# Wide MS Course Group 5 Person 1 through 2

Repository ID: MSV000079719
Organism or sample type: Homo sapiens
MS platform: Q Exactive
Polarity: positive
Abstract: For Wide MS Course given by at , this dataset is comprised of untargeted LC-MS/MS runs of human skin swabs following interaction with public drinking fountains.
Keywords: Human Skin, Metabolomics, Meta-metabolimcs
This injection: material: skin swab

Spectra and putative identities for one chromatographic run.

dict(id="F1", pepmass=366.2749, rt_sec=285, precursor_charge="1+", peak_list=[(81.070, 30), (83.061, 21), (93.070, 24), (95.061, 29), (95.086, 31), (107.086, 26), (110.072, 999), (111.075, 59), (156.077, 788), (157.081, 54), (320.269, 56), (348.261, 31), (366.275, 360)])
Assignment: Likely formula C20H35N3O3 ([M+H]+, ion C20H36N3O3+). Likely class: Carboxylic acids and derivatives.
Candidates for C20H35N3O3 [M+H]+, with the chance of each: C14:0 N-Acyl Histidine, CCCCCCCCCCCCCC(=O)NC(Cc1cnc[nH]1)C(=O)O (14%); not listed (86%)
Peaks: 110.072: C5H8N3+; 156.077: C6H10N3O2+; 320.269: C19H34N3O+ (CH2O2 lost); 366.275: C20H36N3O3+ precursor

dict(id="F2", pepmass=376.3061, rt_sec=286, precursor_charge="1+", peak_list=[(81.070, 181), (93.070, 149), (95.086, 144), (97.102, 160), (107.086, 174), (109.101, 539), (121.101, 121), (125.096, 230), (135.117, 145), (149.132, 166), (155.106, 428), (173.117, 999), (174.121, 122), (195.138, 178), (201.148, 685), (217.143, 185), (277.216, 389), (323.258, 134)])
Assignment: Likely formula C20H38O5 ([M+NH4]+, ion C20H42NO5+).
Peaks: 81.070: C6H9+; 93.070: C7H9+; 95.086: C7H11+; 97.102: C7H13+; 107.086: C8H11+; 109.101: C8H13+; 121.101: C9H13+; 125.096: C8H13O+; 135.117: C10H15+; 149.132: C11H17+; 155.106: C9H15O2+; 173.117: C9H17O3+; 195.138: C12H19O2+; 201.148: C11H21O3+; 217.143: C11H21O4+; 277.216: C18H29O2+ (C2H13NO3 lost); 323.258: C20H35O3+ (2 H2O + NH3 lost)

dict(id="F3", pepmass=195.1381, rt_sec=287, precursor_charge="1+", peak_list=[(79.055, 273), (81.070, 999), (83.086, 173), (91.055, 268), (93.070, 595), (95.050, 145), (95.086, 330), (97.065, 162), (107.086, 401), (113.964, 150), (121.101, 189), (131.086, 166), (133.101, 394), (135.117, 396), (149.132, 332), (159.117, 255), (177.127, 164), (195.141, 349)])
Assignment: Composition C12H19O2+; not identified further. May be an in-source fragment.
Peaks: 79.055: C6H7+; 81.070: C6H9+; 83.086: C6H11+; 91.055: C7H7+; 93.070: C7H9+; 95.050: C6H7O+; 95.086: C7H11+; 97.065: C6H9O+ (C6H10O lost); 107.086: C8H11+ (C4H8O2 lost); 121.101: C9H13+ (C3H6O2 lost); 131.086: C10H11+ (C2H8O2 lost); 133.101: C10H13+ (C2H6O2 lost); 135.117: C10H15+ (C2H4O2 lost); 149.132: C11H17+ (CH2O2 lost); 159.117: C12H15+ (2 H2O lost); 177.127: C12H17O+ (H2O lost)

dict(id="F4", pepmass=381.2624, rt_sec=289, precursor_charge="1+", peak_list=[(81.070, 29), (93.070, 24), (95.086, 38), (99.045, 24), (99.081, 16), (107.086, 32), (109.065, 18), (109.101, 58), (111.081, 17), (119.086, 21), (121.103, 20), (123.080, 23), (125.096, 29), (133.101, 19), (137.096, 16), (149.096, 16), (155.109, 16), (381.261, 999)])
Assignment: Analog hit: Sterebin A | CC(=O)C=CC1C(C)(O)C(O)C(O)C2C(C)(C)CCCC21C | [M+H]+ | delta +70.0419 | +C4H6O. 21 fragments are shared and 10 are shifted. So [M+H]+ of C22H36O5. The scaffold is a hypothesis.
Peaks: 81.070: C6H9+; 93.070: C7H9+; 95.086: C7H11+; 99.045: C5H7O2+; 107.086: C8H11+; 109.065: C7H9O+; 109.101: C8H13+; 111.081: C7H11O+; 119.086: C9H11+; 123.080: C8H11O+; 125.096: C8H13O+; 133.101: C10H13+; 137.096: C9H13O+; 149.096: C10H13O+; 381.261: C22H37O5+ precursor

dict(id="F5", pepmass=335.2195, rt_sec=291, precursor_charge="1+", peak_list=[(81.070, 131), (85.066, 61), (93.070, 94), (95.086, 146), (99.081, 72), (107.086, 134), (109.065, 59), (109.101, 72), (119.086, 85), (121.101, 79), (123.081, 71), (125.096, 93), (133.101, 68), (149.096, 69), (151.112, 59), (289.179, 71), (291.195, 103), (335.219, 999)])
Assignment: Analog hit: FA 18:3;O2 | [M+H-H2O]+ | delta +42.0106 | +C2H2O. (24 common, 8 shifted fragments) That gives C20H31O4+. Treat the relationship as a lead only.
Peaks: 81.070: C6H9+; 93.070: C7H9+; 95.086: C7H11+; 107.086: C8H11+; 109.065: C7H9O+; 109.101: C8H13+; 119.086: C9H11+; 121.101: C9H13+; 123.081: C8H11O+; 125.096: C8H13O+; 133.101: C10H13+; 149.096: C10H13O+; 151.112: C10H15O+; 335.219: C20H31O4+ precursor

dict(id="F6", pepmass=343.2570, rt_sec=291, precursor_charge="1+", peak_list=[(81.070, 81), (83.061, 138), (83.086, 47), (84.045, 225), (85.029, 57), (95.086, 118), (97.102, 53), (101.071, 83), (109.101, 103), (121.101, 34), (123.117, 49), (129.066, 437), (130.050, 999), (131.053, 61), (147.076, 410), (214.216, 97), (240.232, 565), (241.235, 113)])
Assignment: Likely formula C18H34N2O4 ([M+H]+, ion C18H35N2O4+).
Peaks: 81.070: C6H9+; 83.061: C4H7N2+; 83.086: C6H11+; 84.045: C4H6NO+; 85.029: C4H5O2+; 95.086: C7H11+; 97.102: C7H13+; 101.071: C4H9N2O+; 109.101: C8H13+; 123.117: C9H15+; 129.066: C5H9N2O2+; 130.050: C5H8NO3+; 147.076: C5H11N2O3+; 214.216: C13H28NO+; 240.232: C15H30NO+

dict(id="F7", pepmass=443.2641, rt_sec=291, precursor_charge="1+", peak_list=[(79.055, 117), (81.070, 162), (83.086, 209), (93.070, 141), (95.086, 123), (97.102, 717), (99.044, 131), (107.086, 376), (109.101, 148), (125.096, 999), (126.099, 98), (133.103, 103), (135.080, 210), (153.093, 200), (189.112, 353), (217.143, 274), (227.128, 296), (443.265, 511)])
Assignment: Composition C23H39O8+; not identified further.
Peaks: 79.055: C6H7+; 81.070: C6H9+; 83.086: C6H11+; 93.070: C7H9+; 95.086: C7H11+; 97.102: C7H13+; 99.044: C5H7O2+; 107.086: C8H11+; 109.101: C8H13+; 125.096: C8H13O+; 135.080: C9H11O+; 189.112: C9H17O4+; 217.143: C11H21O4+; 227.128: C12H19O4+; 443.265: C23H39O8+ precursor

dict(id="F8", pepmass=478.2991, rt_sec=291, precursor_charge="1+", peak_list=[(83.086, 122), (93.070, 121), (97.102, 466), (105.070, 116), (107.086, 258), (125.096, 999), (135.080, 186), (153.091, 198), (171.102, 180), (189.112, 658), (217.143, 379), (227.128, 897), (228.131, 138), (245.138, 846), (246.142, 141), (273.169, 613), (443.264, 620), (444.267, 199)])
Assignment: Likely formula C23H40O9 ([M+NH4]+, ion C23H44NO9+).
Candidates for C23H40O9 [M+NH4]+, with the chance of each: CCOC(=O)CCCCCCCC(=O)OCC(O)COC(=O)CCCCCCCC(=O)O (in silico) (8%); CCOC(=O)CCCCCCCC(=O)OCC(CO)OC(=O)CCCCCCCC(=O)O (in silico) (6%); CCOC(=O)CCCCCCCC(=O)OC(CO)COC(=O)CCCCCCCC(=O)O (in silico) (3%); not listed (83%)
Peaks: 83.086: C6H11+; 93.070: C7H9+; 97.102: C7H13+; 105.070: C8H9+; 107.086: C8H11+; 125.096: C8H13O+; 135.080: C9H11O+; 153.091: C9H13O2+; 171.102: C9H15O3+; 189.112: C9H17O4+; 217.143: C11H21O4+; 227.128: C12H19O4+; 245.138: C12H21O5+; 273.169: C14H25O5+; 443.264: C23H39O8+ (H2O + NH3 lost)

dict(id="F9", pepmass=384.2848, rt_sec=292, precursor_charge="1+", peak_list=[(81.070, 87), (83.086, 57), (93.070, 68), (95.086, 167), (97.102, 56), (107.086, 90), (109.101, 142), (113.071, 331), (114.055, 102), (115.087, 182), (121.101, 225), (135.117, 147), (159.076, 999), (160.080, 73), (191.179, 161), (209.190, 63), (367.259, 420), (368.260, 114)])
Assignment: FA 14:1 amide of citrulline, C20H37N3O4, [M+H]+ (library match).
Peaks: 81.070: C6H9+; 83.086: C6H11+; 93.070: C7H9+; 95.086: C7H11+; 97.102: C7H13+; 107.086: C8H11+; 109.101: C8H13+; 113.071: C5H9N2O+; 114.055: C5H8NO2+; 115.087: C5H11N2O+; 121.101: C9H13+; 135.117: C10H15+; 159.076: C6H11N2O3+; 191.179: C14H23+; 209.190: C14H25O+; 367.259: C20H35N2O4+ (NH3 lost)

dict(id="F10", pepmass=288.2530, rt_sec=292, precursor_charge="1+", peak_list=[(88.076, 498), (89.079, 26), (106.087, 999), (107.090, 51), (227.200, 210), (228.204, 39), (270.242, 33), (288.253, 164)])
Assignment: [M+H]+ of C16H33NO3: Lauryl diethanolamide, CCCCCCCCCCCC(=O)N(CCO)CCO, or an isomer much like it.
Candidates for C16H33NO3 [M+H]+, with the chance of each: Lauryl diethanolamide, CCCCCCCCCCCC(=O)N(CCO)CCO (16%); not listed (84%)
Peaks: 88.076: C4H10NO+; 106.087: C4H12NO2+; 227.200: C14H27O2+ (C2H7NO lost); 288.253: C16H34NO3+ precursor

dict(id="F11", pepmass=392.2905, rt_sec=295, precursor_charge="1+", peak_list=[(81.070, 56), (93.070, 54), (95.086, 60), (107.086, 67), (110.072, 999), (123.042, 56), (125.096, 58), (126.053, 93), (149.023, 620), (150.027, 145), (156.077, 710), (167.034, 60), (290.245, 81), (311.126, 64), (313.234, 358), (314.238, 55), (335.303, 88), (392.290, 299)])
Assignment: Ion formula probably C22H38N3O3+.
Peaks: 81.070: C6H9+; 93.070: C7H9+; 95.086: C7H11+; 107.086: C8H11+; 110.072: C5H8N3+; 125.096: C8H13O+; 149.023: C8H5O3+; 156.077: C6H10N3O2+; 290.245: C14H32N3O3+; 392.290: C22H38N3O3+ precursor

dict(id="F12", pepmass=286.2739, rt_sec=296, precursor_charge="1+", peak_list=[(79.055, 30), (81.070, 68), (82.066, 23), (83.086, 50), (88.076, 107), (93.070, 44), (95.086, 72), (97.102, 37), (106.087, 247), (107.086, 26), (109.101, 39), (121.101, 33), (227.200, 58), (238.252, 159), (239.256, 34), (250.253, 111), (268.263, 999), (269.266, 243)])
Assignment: Composition C17H36NO2+; not identified further.
Peaks: 81.070: C6H9+; 83.086: C6H11+; 88.076: C4H10NO+; 93.070: C7H9+; 95.086: C7H11+; 106.087: C4H12NO2+; 227.200: C14H27O2+ (C3H9N lost); 238.252: C16H32N+ (CH4O2 lost); 250.253: C17H32N+ (2 H2O lost); 268.263: C17H34NO+ (H2O lost)

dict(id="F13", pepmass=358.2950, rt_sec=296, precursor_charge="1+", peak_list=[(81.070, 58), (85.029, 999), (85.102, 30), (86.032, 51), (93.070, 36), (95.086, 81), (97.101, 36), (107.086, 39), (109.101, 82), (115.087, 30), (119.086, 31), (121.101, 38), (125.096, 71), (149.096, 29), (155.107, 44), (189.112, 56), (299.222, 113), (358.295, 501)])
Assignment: Lipid: CAR 13:0 (C20H39NO4, [M+H]+).
Peaks: 81.070: C6H9+; 85.029: C4H5O2+; 95.086: C7H11+; 109.101: C8H13+; 125.096: C8H13O+; 155.107: C9H15O2+; 189.112: C9H17O4+; 299.222: C17H31O4+ (C3H9N lost); 358.295: C20H40NO4+ precursor

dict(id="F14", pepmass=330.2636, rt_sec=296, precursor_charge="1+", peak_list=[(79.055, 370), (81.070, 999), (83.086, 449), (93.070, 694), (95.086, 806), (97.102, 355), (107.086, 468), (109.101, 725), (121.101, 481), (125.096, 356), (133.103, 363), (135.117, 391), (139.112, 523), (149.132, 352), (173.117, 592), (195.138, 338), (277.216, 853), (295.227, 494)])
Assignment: Likely formula C18H32O4 ([M+NH4]+, ion C18H36NO4+).
Peaks: 79.055: C6H7+; 81.070: C6H9+; 83.086: C6H11+; 93.070: C7H9+; 95.086: C7H11+; 97.102: C7H13+; 107.086: C8H11+; 109.101: C8H13+; 121.101: C9H13+; 125.096: C8H13O+; 135.117: C10H15+; 139.112: C9H15O+; 149.132: C11H17+; 173.117: C9H17O3+; 277.216: C18H29O2+ (2 H2O + NH3 lost); 295.227: C18H31O3+ (H2O + NH3 lost)

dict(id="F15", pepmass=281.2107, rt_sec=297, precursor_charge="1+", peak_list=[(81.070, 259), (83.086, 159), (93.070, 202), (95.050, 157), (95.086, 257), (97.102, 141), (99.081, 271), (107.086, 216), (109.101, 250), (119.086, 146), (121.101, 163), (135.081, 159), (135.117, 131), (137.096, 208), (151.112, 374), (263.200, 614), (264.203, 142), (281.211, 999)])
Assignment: Likely formula C17H28O3 ([M+H]+, ion C17H29O3+).
Peaks: 81.070: C6H9+; 83.086: C6H11+; 93.070: C7H9+; 95.050: C6H7O+; 95.086: C7H11+; 97.102: C7H13+; 99.081: C6H11O+; 107.086: C8H11+; 109.101: C8H13+; 119.086: C9H11+; 121.101: C9H13+; 135.081: C9H11O+; 135.117: C10H15+; 137.096: C9H13O+; 151.112: C10H15O+; 263.200: C17H27O2+ (H2O lost); 281.211: C17H29O3+ precursor

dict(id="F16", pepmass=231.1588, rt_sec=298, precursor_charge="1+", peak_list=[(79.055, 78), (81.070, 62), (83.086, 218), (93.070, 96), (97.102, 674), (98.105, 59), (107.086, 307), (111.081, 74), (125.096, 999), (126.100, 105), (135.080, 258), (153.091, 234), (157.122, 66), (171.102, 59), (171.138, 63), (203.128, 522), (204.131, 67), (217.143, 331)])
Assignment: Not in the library, but it fragments like Azelaic acid (O=C(O)CCCCCCCC(=O)O) offset by +42.0470 = +C3H6. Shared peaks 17, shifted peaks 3. Formula C12H22O4, [M+H]+. The formula is firmer than the structure.
Peaks: 79.055: C6H7+; 81.070: C6H9+; 83.086: C6H11+; 93.070: C7H9+; 97.102: C7H13+; 107.086: C8H11+; 111.081: C7H11O+; 125.096: C8H13O+; 135.080: C9H11O+ (C3H12O3 lost); 153.091: C9H13O2+ (C3H10O2 lost); 171.102: C9H15O3+ (C3H8O lost)

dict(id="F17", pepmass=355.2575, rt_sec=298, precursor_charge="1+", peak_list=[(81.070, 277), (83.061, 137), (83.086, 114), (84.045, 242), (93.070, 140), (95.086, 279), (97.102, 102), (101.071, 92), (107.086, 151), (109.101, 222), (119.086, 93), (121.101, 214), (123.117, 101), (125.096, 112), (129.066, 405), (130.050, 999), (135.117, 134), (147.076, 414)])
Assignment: Likely formula C19H34N2O4 ([M+H]+, ion C19H35N2O4+).
Peaks: 81.070: C6H9+; 83.061: C4H7N2+; 83.086: C6H11+; 84.045: C4H6NO+; 93.070: C7H9+; 95.086: C7H11+; 97.102: C7H13+; 101.071: C4H9N2O+; 107.086: C8H11+; 109.101: C8H13+; 119.086: C9H11+; 121.101: C9H13+; 123.117: C9H15+; 125.096: C8H13O+; 129.066: C5H9N2O2+; 130.050: C5H8NO3+; 135.117: C10H15+; 147.076: C5H11N2O3+

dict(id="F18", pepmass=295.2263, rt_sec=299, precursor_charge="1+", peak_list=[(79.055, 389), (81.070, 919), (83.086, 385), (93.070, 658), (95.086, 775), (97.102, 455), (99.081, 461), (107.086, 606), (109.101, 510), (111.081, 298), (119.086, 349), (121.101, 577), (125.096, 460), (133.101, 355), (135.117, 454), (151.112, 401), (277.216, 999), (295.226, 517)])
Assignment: Composition C18H31O3+; not identified further.
Peaks: 79.055: C6H7+; 81.070: C6H9+; 83.086: C6H11+; 93.070: C7H9+; 95.086: C7H11+; 97.102: C7H13+; 99.081: C6H11O+; 107.086: C8H11+; 109.101: C8H13+; 111.081: C7H11O+; 119.086: C9H11+; 121.101: C9H13+; 125.096: C8H13O+; 133.101: C10H13+; 135.117: C10H15+; 151.112: C10H15O+; 277.216: C18H29O2+ (H2O lost); 295.226: C18H31O3+ precursor

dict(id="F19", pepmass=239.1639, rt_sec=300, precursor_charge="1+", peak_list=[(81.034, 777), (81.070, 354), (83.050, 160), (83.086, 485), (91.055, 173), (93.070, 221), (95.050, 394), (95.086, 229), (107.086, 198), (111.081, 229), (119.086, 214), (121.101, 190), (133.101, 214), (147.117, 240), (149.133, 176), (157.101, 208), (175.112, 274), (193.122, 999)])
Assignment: Composition C14H23O3+; not identified further.
Peaks: 81.034: C5H5O+; 81.070: C6H9+; 83.050: C5H7O+; 83.086: C6H11+; 91.055: C7H7+; 93.070: C7H9+; 95.050: C6H7O+; 95.086: C7H11+; 107.086: C8H11+; 111.081: C7H11O+; 119.086: C9H11+; 121.101: C9H13+; 133.101: C10H13+; 147.117: C11H15+ (C3H8O3 lost); 149.133: C11H17+ (C3H6O3 lost); 157.101: C12H13+ (C2H10O3 lost); 175.112: C12H15O+ (C2H8O2 lost); 193.122: C12H17O2+ (C2H6O lost)

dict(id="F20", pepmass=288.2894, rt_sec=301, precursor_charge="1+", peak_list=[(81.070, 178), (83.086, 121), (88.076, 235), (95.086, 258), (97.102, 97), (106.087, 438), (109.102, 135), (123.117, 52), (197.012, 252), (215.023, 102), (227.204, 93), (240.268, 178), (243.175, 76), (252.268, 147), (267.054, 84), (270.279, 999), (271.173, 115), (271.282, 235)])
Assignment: Composition C17H38NO2+; not identified further.
Candidates for C17H34O2 [M+NH4]+, with the chance of each: FA 17:0, CCCCCCCCCCCCCCCCC(=O)O (26%); not listed (74%)
Peaks: 81.070: C6H9+; 83.086: C6H11+; 88.076: C4H10NO+; 95.086: C7H11+; 97.102: C7H13+; 106.087: C4H12NO2+; 109.102: C8H13+; 123.117: C9H15+; 240.268: C16H34N+ (CH4O2 lost); 252.268: C17H34N+ (2 H2O lost); 270.279: C17H36NO+ (H2O lost)

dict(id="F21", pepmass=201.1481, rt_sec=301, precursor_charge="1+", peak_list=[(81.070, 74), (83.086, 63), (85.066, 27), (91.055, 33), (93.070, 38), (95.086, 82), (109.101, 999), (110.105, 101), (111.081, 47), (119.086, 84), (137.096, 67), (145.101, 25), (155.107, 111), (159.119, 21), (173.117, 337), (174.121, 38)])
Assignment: Likely formula C11H20O3 ([M+H]+, ion C11H21O3+). Likely class: Fatty Acyls.
Candidates for C11H20O3 [M+H]+, with the chance of each: Ethyl 9-oxononanoate, CCOC(=O)CCCCCCCC=O (27%); not listed (73%)
Peaks: 81.070: C6H9+; 83.086: C6H11+; 95.086: C7H11+; 109.101: C8H13+ (C3H8O3 lost); 111.081: C7H11O+ (C4H10O2 lost); 119.086: C9H11+ (C2H10O3 lost); 137.096: C9H13O+ (C2H8O2 lost); 155.107: C9H15O2+ (C2H6O lost); 173.117: C9H17O3+ (C2H4 lost)

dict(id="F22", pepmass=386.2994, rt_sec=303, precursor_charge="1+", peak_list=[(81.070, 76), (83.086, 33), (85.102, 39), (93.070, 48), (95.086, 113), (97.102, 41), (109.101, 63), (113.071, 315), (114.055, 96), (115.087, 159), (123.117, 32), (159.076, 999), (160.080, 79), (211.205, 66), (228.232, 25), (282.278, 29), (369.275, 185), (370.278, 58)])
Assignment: Likely formula C20H39N3O4 ([M+H]+, ion C20H40N3O4+).
Candidates for C20H39N3O4 [M+H]+, with the chance of each: Citrulline-C14:0, CCCCCCCCCCCCCC(=O)NC(CCCNC(N)=O)C(=O)O (in silico) (12%); not listed (88%)
Peaks: 81.070: C6H9+; 93.070: C7H9+; 95.086: C7H11+; 97.102: C7H13+; 109.101: C8H13+; 113.071: C5H9N2O+; 114.055: C5H8NO2+; 115.087: C5H11N2O+; 159.076: C6H11N2O3+; 211.205: C14H27O+; 369.275: C20H37N2O4+ (NH3 lost)

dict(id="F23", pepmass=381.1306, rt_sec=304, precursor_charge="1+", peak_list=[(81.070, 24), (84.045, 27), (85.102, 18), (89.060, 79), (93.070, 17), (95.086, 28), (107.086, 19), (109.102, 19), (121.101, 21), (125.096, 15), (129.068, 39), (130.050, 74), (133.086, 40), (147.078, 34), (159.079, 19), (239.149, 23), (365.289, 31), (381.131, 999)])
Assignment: Likely formula C20H22O6 ([M+Na]+, ion C20H22NaO6+).
Candidates for C20H22O6 [M+Na]+, with the chance of each: Triptonide, CC(C)C12OC1C1OC13C1(C)CCC4=C(COC4=O)C1CC1OC13C2=O (18%); pinoresinol, COc1cc(C2OCC3C(c4ccc(O)c(OC)c4)OCC23)ccc1O (7%); not listed (75%)
Peaks: 81.070: C6H9+; 85.102: C6H13+; 89.060: C4H9O2+; 93.070: C7H9+; 95.086: C7H11+; 107.086: C8H11+; 109.102: C8H13+; 121.101: C9H13+; 125.096: C8H13O+; 133.086: C6H13O3+; 147.078: C8H12NaO+; 159.079: C9H12NaO+; 381.131: C20H22NaO6+ precursor

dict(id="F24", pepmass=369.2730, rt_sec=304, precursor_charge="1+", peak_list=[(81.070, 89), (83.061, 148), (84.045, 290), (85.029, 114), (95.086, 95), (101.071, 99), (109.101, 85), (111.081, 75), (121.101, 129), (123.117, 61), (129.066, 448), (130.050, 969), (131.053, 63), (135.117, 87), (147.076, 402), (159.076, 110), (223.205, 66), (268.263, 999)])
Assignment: Composition C20H37N2O4+; not identified further. Likely class: Carboxylic acids and derivatives. May be an in-source fragment of F22.
Peaks: 81.070: C6H9+; 83.061: C4H7N2+; 84.045: C4H6NO+; 85.029: C4H5O2+; 95.086: C7H11+; 101.071: C4H9N2O+; 109.101: C8H13+; 111.081: C7H11O+; 121.101: C9H13+; 123.117: C9H15+; 129.066: C5H9N2O2+; 130.050: C5H8NO3+; 135.117: C10H15+; 147.076: C5H11N2O3+; 159.076: C6H11N2O3+; 223.205: C15H27O+; 268.263: C17H34NO+

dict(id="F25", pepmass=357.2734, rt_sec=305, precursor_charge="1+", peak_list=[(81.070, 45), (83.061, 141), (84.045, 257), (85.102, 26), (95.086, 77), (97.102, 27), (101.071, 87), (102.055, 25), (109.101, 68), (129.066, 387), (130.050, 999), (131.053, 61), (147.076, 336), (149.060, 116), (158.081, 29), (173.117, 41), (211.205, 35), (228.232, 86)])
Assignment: [M+H]+ of Gln-C14:0 (C19H36N2O4); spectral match. CCCCCCCCCCCCCC(=O)NC(CCC(N)=O)C(=O)O The spectrum does not place double bonds or branches.
Peaks: 81.070: C6H9+; 83.061: C4H7N2+; 84.045: C4H6NO+; 85.102: C6H13+; 95.086: C7H11+; 97.102: C7H13+; 101.071: C4H9N2O+; 102.055: C4H8NO2+; 109.101: C8H13+; 129.066: C5H9N2O2+; 130.050: C5H8NO3+; 147.076: C5H11N2O3+; 149.060: C9H9O2+; 158.081: C7H12NO3+; 173.117: C9H17O3+; 211.205: C14H27O+; 228.232: C14H30NO+

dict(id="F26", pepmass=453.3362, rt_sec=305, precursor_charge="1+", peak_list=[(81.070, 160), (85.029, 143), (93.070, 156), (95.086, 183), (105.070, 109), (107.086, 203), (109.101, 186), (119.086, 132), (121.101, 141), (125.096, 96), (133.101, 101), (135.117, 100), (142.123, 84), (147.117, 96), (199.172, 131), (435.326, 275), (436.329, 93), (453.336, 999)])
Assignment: Composition C30H45O3+; not identified further.
Peaks: 81.070: C6H9+; 85.029: C4H5O2+; 93.070: C7H9+; 95.086: C7H11+; 105.070: C8H9+; 107.086: C8H11+; 109.101: C8H13+; 119.086: C9H11+; 121.101: C9H13+; 125.096: C8H13O+; 133.101: C10H13+; 135.117: C10H15+; 147.117: C11H15+; 435.326: C30H43O2+ (H2O lost); 453.336: C30H45O3+ precursor

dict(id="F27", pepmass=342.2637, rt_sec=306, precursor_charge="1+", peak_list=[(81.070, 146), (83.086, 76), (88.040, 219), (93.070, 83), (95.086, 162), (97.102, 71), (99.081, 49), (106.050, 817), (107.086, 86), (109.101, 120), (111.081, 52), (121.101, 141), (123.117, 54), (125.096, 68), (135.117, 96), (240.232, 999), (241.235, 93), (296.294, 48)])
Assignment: FA 16:1 amide of serine, C19H35NO4, [M+H]+ (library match).
Peaks: 81.070: C6H9+; 83.086: C6H11+; 88.040: C3H6NO2+; 93.070: C7H9+; 95.086: C7H11+; 97.102: C7H13+; 99.081: C6H11O+; 106.050: C3H8NO3+; 107.086: C8H11+; 109.101: C8H13+; 111.081: C7H11O+; 121.101: C9H13+; 123.117: C9H15+; 125.096: C8H13O+; 135.117: C10H15+; 240.232: C15H30NO+

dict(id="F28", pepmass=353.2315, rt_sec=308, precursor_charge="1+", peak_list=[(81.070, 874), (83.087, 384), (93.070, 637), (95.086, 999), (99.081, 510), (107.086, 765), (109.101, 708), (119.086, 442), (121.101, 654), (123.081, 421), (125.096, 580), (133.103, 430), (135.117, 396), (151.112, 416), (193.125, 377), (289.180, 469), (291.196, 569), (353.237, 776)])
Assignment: Not annotated.

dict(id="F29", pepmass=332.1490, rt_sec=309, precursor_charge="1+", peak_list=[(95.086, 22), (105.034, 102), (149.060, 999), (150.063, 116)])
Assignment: C18H18O5, seen as [M+NH4]+; assigned to Diethylene glycol dibenzoate, O=C(OCCOCCOC(=O)c1ccccc1)c1ccccc1. Likely class: Benzene and substituted derivatives.
Candidates for C18H18O5 [M+NH4]+, with the chance of each: Diethylene glycol dibenzoate, O=C(OCCOCCOC(=O)c1ccccc1)c1ccccc1 (97%); not listed (3%)
Peaks: 105.034: C7H5O+ benzoyl; 149.060: C9H9O2+ (*CCOC(=O)c1ccccc1)
